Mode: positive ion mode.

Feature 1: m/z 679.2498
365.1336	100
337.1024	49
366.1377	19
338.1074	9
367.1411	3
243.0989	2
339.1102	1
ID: Formula only (level 4): ion C21H48N2O20P+; adduct uncertain. RT = 18 s

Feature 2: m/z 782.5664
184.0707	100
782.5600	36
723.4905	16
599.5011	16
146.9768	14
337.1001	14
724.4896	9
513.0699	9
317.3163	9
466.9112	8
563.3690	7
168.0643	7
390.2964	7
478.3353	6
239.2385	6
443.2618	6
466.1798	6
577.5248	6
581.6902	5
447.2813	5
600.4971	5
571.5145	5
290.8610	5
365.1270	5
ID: The ion is C42H82NNaO8P+. Likely class: Glycerophospholipids. Confidence 0.97. RT = 491 s.
Assigned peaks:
  782.5600 precursor
  724.4896 C38H72NNaO8P+ loss of C4H10
  723.4905 C39H73NaO8P+ loss of C3H9N
  600.4971 C36H67NNaO4+
  390.2964 C22H41NNaO3+
  168.0643 C8H10NO3+

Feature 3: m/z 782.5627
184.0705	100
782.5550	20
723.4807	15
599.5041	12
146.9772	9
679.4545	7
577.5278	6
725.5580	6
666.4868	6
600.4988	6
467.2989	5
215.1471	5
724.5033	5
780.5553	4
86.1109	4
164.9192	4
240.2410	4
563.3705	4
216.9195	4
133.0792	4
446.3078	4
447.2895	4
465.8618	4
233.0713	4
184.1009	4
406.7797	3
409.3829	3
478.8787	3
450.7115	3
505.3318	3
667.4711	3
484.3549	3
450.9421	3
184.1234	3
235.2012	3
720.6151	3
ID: The ion is C42H82NNaO8P+. Likely class: Glycerophospholipids. Confidence 0.90. RT = 521 s.
Assigned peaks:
  599.5041 C39H67O4+
  563.3705 C29H56O8P+

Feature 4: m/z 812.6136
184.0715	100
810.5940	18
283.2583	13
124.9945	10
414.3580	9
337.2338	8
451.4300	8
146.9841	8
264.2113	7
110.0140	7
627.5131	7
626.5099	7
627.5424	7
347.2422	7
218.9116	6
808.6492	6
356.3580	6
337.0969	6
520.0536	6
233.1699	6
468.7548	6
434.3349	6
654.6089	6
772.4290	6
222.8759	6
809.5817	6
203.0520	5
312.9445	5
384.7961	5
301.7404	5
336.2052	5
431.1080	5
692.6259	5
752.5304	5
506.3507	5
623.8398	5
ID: The ion is C46H87NO8P+. Likely class: Glycerophospholipids. Confidence 0.98. RT = 522 s.
Assigned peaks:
  626.5099 C33H73NO7P+
  451.4300 C33H55+
  414.3580 C24H48NO4+
  184.0715 C9H12O4+•
  146.9841 C4H4O4P+

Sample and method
MS platform: maXis
Study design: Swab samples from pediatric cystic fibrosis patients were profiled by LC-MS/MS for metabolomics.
Run type: blank
Method: maXis LC-MS/MS
Data set: Pediatric CF samples
